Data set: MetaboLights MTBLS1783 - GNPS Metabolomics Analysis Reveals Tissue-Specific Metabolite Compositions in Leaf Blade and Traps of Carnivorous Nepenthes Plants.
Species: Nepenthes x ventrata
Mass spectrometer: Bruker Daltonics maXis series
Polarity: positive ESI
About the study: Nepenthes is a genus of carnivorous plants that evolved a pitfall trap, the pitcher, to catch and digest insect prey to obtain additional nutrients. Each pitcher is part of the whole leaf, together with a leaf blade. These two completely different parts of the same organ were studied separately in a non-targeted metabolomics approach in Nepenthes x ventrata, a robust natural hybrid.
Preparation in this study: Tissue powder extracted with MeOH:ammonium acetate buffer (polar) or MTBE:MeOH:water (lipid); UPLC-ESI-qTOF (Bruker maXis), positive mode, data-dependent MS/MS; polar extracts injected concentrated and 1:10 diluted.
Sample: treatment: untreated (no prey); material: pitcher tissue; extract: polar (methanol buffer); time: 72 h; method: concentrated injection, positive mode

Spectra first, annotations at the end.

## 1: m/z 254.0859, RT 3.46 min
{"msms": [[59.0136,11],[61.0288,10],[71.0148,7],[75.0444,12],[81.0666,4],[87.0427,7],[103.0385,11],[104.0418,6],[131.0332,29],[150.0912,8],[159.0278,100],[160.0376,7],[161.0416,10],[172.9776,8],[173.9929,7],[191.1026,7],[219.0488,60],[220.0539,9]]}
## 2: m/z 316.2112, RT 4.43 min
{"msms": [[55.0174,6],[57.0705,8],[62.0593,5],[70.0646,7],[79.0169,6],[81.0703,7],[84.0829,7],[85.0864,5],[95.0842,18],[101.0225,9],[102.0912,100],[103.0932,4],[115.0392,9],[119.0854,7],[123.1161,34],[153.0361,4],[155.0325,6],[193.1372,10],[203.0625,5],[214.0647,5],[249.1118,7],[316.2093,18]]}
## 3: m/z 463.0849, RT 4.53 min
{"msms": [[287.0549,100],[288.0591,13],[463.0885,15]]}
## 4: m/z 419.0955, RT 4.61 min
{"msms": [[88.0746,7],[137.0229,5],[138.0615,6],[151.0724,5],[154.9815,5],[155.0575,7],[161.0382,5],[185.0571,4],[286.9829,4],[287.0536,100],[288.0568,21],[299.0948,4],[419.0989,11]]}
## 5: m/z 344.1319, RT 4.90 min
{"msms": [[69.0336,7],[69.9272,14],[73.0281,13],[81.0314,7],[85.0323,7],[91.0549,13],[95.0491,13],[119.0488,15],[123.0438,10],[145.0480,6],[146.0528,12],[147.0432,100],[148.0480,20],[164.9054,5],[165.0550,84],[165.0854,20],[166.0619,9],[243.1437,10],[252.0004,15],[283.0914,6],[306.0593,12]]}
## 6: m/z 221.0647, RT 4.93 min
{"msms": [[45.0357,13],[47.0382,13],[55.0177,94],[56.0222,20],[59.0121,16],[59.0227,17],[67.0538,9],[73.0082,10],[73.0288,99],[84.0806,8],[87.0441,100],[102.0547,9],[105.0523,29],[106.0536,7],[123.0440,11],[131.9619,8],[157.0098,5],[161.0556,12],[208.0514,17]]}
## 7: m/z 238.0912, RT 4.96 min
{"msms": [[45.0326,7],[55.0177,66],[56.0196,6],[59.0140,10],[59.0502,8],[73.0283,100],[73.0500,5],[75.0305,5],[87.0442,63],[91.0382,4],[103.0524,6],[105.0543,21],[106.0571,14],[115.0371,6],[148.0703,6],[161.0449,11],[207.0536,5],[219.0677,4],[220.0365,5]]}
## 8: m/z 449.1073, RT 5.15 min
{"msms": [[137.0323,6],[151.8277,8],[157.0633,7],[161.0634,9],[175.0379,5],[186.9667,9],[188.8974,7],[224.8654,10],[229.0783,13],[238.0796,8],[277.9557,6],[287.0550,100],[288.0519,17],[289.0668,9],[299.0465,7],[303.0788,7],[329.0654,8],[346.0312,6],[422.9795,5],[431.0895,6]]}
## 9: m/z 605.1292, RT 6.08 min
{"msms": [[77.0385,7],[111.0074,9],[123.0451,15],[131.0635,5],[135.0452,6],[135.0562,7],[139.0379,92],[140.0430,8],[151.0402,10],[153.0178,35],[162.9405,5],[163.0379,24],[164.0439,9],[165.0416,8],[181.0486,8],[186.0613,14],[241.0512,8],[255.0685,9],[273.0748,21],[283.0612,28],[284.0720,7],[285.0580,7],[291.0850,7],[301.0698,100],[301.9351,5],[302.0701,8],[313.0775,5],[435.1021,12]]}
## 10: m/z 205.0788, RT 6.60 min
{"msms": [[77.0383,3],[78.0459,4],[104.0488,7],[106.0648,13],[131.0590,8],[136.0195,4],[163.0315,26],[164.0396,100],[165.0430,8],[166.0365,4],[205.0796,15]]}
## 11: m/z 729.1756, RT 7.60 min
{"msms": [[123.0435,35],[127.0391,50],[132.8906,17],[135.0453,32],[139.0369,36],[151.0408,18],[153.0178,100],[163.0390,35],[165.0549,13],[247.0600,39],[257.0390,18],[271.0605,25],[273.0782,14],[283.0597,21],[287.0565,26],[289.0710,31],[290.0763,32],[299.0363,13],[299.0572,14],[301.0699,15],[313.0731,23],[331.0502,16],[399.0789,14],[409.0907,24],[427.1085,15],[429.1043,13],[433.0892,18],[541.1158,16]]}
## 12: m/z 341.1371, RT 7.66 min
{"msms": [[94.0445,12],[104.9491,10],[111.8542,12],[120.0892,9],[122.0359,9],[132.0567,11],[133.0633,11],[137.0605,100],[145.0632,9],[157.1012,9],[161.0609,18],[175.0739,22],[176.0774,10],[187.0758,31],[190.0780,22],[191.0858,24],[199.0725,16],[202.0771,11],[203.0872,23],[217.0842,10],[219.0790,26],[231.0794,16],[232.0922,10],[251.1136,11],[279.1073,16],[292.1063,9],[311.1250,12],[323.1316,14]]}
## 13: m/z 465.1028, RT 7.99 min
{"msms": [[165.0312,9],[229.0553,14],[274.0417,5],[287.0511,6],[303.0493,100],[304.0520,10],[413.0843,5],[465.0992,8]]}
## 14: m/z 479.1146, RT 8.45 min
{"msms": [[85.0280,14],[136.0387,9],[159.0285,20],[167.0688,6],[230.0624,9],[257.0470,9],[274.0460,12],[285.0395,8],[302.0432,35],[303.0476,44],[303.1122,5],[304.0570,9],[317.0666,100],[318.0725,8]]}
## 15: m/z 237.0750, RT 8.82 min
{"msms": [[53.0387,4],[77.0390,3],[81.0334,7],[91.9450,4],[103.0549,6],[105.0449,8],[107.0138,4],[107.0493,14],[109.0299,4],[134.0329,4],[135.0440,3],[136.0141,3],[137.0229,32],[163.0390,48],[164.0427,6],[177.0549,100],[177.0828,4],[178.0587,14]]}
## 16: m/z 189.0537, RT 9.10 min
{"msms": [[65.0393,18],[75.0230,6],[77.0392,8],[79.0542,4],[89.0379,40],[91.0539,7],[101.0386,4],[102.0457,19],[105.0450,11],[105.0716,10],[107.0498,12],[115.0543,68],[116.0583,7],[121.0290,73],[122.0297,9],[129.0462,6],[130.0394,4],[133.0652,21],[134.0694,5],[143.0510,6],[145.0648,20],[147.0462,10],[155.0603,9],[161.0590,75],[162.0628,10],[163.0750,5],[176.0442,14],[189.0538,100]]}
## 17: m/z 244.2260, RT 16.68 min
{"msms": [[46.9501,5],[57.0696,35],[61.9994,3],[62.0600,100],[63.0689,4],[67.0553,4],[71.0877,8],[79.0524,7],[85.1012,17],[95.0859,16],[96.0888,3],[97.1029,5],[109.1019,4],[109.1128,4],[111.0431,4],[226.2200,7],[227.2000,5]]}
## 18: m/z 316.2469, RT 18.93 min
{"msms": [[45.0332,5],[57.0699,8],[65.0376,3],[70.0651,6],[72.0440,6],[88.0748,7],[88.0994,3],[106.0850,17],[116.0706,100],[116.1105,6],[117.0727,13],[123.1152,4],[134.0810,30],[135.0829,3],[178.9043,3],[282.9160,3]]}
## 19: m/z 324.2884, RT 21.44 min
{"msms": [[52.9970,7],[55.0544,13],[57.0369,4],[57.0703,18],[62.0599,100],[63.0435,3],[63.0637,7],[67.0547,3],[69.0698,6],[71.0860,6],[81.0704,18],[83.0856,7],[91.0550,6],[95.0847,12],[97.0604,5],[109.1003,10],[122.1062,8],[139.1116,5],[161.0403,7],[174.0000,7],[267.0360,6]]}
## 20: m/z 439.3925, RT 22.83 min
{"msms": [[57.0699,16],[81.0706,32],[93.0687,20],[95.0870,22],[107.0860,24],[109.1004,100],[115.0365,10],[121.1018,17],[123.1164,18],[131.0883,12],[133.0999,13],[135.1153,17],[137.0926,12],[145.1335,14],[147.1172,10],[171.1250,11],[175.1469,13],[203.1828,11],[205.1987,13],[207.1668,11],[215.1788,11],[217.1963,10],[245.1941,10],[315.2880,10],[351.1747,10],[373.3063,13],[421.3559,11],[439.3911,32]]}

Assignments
1 (254.0859): Likely formula C8H12O8 ([M+NH4]+, ion C8H16NO8+).
Peaks: m/z 219.0488 C8H11O7+ (loss of H2O + NH3); m/z 159.0278 C6H7O5+ (loss of C2H9NO3); m/z 131.0332 C5H7O4+ (loss of C3H9NO4); m/z 103.0385 C4H7O3+ (loss of C4H9NO5); m/z 75.0444 C3H7O2+ (loss of C5H9NO6); m/z 61.0288 C2H5O2+ (loss of C6H11NO6); m/z 59.0136 C2H3O2+ (loss of C6H13NO6)
Candidates for C8H12O8 [M+NH4]+, with the chance of each: COC(=O)C(O)C(O)(C(=O)OC)C(=O)OC (in silico) 0.13; COC(=O)C(O)C(O)(CC(=O)O)C(=O)OC 0.09; something else 0.78
2 (316.2112): Likely formula C16H29NO5 ([M+H]+, ion C16H30NO5+).
Peaks: m/z 316.2093 C16H30NO5+ precursor; m/z 123.1161 C9H15+ (loss of C7H15NO5); m/z 119.0854 C9H11+ (loss of C7H19NO5); m/z 115.0392 C5H7O3+; m/z 102.0912 C5H12NO+; m/z 101.0225 C4H5O3+; m/z 81.0703 C6H9+; m/z 79.0169 C5H3O+; m/z 70.0646 C4H8N+; m/z 62.0593 C2H8NO+; m/z 57.0705 C4H9+; m/z 55.0174 C3H3O+
Candidates for C16H29NO5 [M+H]+, with the chance of each: COC(=O)CCC(=O)OCCN1C(C)(C)CC(O)CC1(C)C 0.10; CC1(C)CC(OC(=O)CCCC(=O)O)CC(C)(C)N1CCO (in silico) 0.04; COC(=O)CCC(=O)OC1CC(C)(C)N(CCO)C(C)(C)C1 (in silico) 0.04; something else 0.82
3 (463.0849): Ion formula C21H19O12+; adduct and structure open.
Peaks: m/z 463.0885 C21H19O12+ precursor; m/z 287.0549 C15H11O6+ (loss of C6H8O6)
Candidates, with the chance of each: O=C(O)C1OC(Oc2cc3c(O)cc(O)cc3[o+]c2-c2ccc(O)c(O)c2)C(O)C(O)C1O as [M]+ 0.10; O=C(O)C1OC(Oc2cc(O)c3cc(O)c(-c4ccc(O)c(O)c4)[o+]c3c2)C(O)C(O)C1O as [M]+ 0.05; Luteolin 7-glucuronide, O=C(O)C1OC(Oc2cc(O)c3c(=O)cc(-c4ccc(O)c(O)c4)oc3c2)C(O)C(O)C1O as [M+H]+ 0.04; something else 0.81
4 (419.0955): Ion formula C20H19O10+; adduct and structure open. Estimated probability 0.97.
Peaks: m/z 419.0989 C20H19O10+ precursor; m/z 287.0536 C15H11O6+ (loss of C5H8O4); m/z 154.9815 C2H3O8+; m/z 137.0229 C7H5O3+
5 (344.1319): Likely formula C15H18O8 ([M+NH4]+, ion C15H22NO8+).
Peaks: m/z 165.0550 C9H9O3+ (loss of C6H13NO5); m/z 147.0432 C9H7O2+ (loss of C6H15NO6); m/z 123.0438 C7H7O2+; m/z 119.0488 C8H7O+; m/z 95.0491 C6H7O+; m/z 91.0549 C7H7+; m/z 73.0281 C3H5O2+; m/z 69.0336 C4H5O+
Candidates for C15H18O8 [M+NH4]+, with the chance of each: Coumaroyl Hexoside, O=C(C=Cc1ccc(O)cc1)OC1OC(CO)C(O)C(O)C1O 0.05; O=C(O)C=Cc1ccccc1OC1OC(CO)C(O)C(O)C1O 0.04; O=C(C=Cc1ccccc1O)OC1OC(CO)C(O)C(O)C1O 0.04; something else 0.87
6 (221.0647): Ion formula C8H13O7+; adduct and structure open. Another ion of the same compound would help confirm this. Estimated probability 0.98.
Peaks: m/z 123.0440 C7H7O2+ (loss of CH6O5); m/z 87.0441 C4H7O2+ (loss of C4H6O5); m/z 73.0288 C3H5O2+ (loss of C5H8O5); m/z 67.0538 C5H7+ (loss of C3H6O7); m/z 59.0121 C2H3O2+ (loss of C6H10O5); m/z 55.0177 C3H3O+ (loss of C5H10O6)
7 (238.0912): Likely formula C8H12O7 ([M+NH4]+, ion C8H16NO7+).
Peaks: m/z 161.0449 C6H9O5+ (loss of C2H7NO2); m/z 105.0543 C4H9O3+ (loss of C4H7NO4); m/z 87.0442 C4H7O2+ (loss of C4H9NO5); m/z 73.0283 C3H5O2+ (loss of C5H11NO5); m/z 55.0177 C3H3O+ (loss of C5H13NO6); m/z 45.0326 C2H5O+ (loss of C6H11NO6)
8 (449.1073): Ion formula C21H21O11+; adduct and structure open. Estimated probability 0.98.
Peaks: m/z 329.0654 C17H13O7+ (loss of C4H8O4); m/z 287.0550 C15H11O6+ (loss of C6H10O5); m/z 175.0379 C10H7O3+
9 (605.1292): Likely formula C31H24O13 ([M+H]+, ion C31H25O13+). Likely class: Flavonoids.
Peaks: m/z 301.0698 C16H13O6+; m/z 291.0850 C15H15O6+; m/z 283.0612 C16H11O5+; m/z 273.0748 C15H13O5+; m/z 181.0486 C9H9O4+; m/z 163.0379 C9H7O3+; m/z 153.0178 C7H5O4+; m/z 139.0379 C7H7O3+; m/z 111.0074 C5H3O3+; m/z 77.0385 C6H5+
10 (205.0788): Likely formula C11H12N2S ([M+H]+, ion C11H13N2S+).
Peaks: m/z 205.0796 C11H13N2S+ precursor; m/z 164.0396 C8H8N2S+•; m/z 163.0315 C8H7N2S+ (loss of C3H6); m/z 106.0648 C7H8N+ (loss of C4H5NS); m/z 104.0488 C7H6N+ (loss of C4H7NS)
Candidates for C11H12N2S [M+H]+, with the chance of each: 6-methyl-2-prop-2-enylsulfanyl-1H-benzimidazole, C=CCSc1nc2ccc(C)cc2[nH]1 0.38; 4-methyl-2-prop-2-enylsulfanyl-1H-benzimidazole, C=CCSc1nc2c(C)cccc2[nH]1 0.04; something else 0.58
11 (729.1756): Likely formula C38H32O15 ([M+H]+, ion C38H33O15+).
Peaks: m/z 541.1158 C23H25O15+ (loss of C15H8); m/z 433.0892 C24H17O8+; m/z 429.1043 C18H21O12+; m/z 409.0907 C22H17O8+; m/z 331.0502 C9H15O13+; m/z 301.0699 C16H13O6+; m/z 289.0710 C15H13O6+; m/z 283.0597 C16H11O5+; m/z 271.0605 C15H11O5+; m/z 247.0600 C13H11O5+; m/z 165.0549 C9H9O3+; m/z 163.0390 C9H7O3+; m/z 153.0178 C7H5O4+; m/z 127.0391 C6H7O3+; m/z 123.0435 C7H7O2+
12 (341.1371): Ion formula C20H21O5+; adduct and structure open. Estimated probability 0.98.
Peaks: m/z 231.0794 C17H11O+ (loss of C3H10O4); m/z 219.0790 C16H11O+ (loss of C4H10O4); m/z 202.0771 C16H10+•; m/z 191.0858 C15H11+ (loss of C5H10O5); m/z 190.0780 C15H10+•; m/z 187.0758 C12H11O2+ (loss of C8H10O3); m/z 157.1012 C12H13+ (loss of C8H8O5); m/z 137.0605 C8H9O2+; m/z 132.0567 C9H8O+•
Candidates for C20H22O6 [M+H-H2O]+, with the chance of each: Deoxypumilin, C=C1C(=O)OC2C3C(C)=CC(=O)C3=C(C)C(OC(=O)C(C)=CC)C(O)C12 0.14; something else 0.86
13 (465.1028): Ion formula C21H21O12+; adduct and structure open.
Peaks: m/z 465.0992 C21H21O12+ precursor; m/z 303.0493 C15H11O7+ (loss of C6H10O5); m/z 229.0553 C6H13O9+
14 (479.1146): Ion formula C22H23O12+; adduct and structure open. Estimated probability 1.00.
Peaks: m/z 317.0666 C16H13O7+ (loss of C6H10O5); m/z 302.0432 C15H10O7+•; m/z 285.0395 C15H9O6+ (loss of C7H14O6); m/z 274.0460 C14H10O6+•; m/z 159.0285 C6H7O5+; m/z 85.0280 C4H5O2+
15 (237.0750): Likely formula C12H12O5 ([M+H]+, ion C12H13O5+). Estimated probability 0.96.
Peaks: m/z 177.0549 C10H9O3+ (loss of C2H4O2); m/z 163.0390 C9H7O3+ (loss of C3H6O2); m/z 137.0229 C7H5O3+ (loss of C5H8O2); m/z 107.0493 C7H7O+ (loss of C5H6O4); m/z 103.0549 C8H7+ (loss of C4H6O5); m/z 81.0334 C5H5O+ (loss of C7H8O4)
16 (189.0537): Ion formula C11H9O3+; adduct and structure open. Estimated probability 1.00.
Peaks: m/z 189.0538 C11H9O3+ precursor; m/z 161.0590 C10H9O2+ (loss of CO); m/z 145.0648 C10H9O+ (loss of CO2); m/z 133.0652 C9H9O+ (loss of C2O2); m/z 121.0290 C7H5O2+ (loss of C4H4O); m/z 115.0543 C9H7+ (loss of C2H2O3); m/z 107.0498 C7H7O+ (loss of C4H2O2); m/z 102.0457 C8H6+•; m/z 101.0386 C8H5+ (loss of C3H4O3); m/z 91.0539 C7H7+ (loss of C4H2O3); m/z 89.0379 C7H5+ (loss of C4H4O3); m/z 77.0392 C6H5+ (loss of C5H4O3); m/z 65.0393 C5H5+ (loss of C6H4O3)
17 (244.2260): Fragments are those of a N-acylethanolamine. Mass fits NAE 12:0, C14H29NO2, as [M+H]+.
Peaks: m/z 227.2000 C14H27O2+ (loss of NH3); m/z 95.0859 C7H11+ (loss of C7H19NO2); m/z 85.1012 C6H13+ (loss of C8H17NO2); m/z 62.0600 C2H8NO+ (loss of C12H22O); m/z 57.0696 C4H9+ (loss of C10H21NO2)
18 (316.2469): Ion formula C17H34NO4+; adduct and structure open.
Peaks: m/z 134.0810 C5H12NO3+ (loss of C12H22O); m/z 116.0706 C5H10NO2+; m/z 88.0748 C4H10NO+; m/z 72.0440 C3H6NO+; m/z 70.0651 C4H8N+; m/z 57.0699 C4H9+; m/z 45.0332 C2H5O+
19 (324.2884): NAE 18:2, C20H37NO2, [M+H]+; N-acylethanolamine by its class-specific fragments.
Peaks: m/z 139.1116 C9H15O+ (loss of C11H23NO); m/z 109.1003 C8H13+; m/z 95.0847 C7H11+; m/z 91.0550 C7H7+; m/z 83.0856 C6H11+; m/z 81.0704 C6H9+; m/z 71.0860 C5H11+; m/z 69.0698 C5H9+; m/z 62.0599 C2H8NO+; m/z 57.0703 C4H9+; m/z 55.0544 C4H7+
20 (439.3925): Ion formula C31H51O+; adduct and structure open.
Peaks: m/z 439.3911 C31H51O+ precursor; m/z 215.1788 C16H23+; m/z 175.1469 C13H19+; m/z 147.1172 C11H15+; m/z 123.1164 C9H15+; m/z 121.1018 C9H13+; m/z 109.1004 C8H13+; m/z 107.0860 C8H11+; m/z 81.0706 C6H9+; m/z 57.0699 C4H9+
Candidates for C31H50O [M+H]+, with the chance of each: C=CC(C)=CCCC(C)C1CCC2(C)C3CCC4C(C)(C)C(O)CCC45CC35CCC12C 0.10; C=C(C)C(C)C=CC(C)C1CCC2(C)C3CCC4C(C)(C)C(O)CCC45CC35CCC12C 0.05; C=C(C)C(C)CC=C(C)C1CCC2(C)C3CCC4C(C)(C)C(O)CCC45CC35CCC12C 0.04; something else 0.81
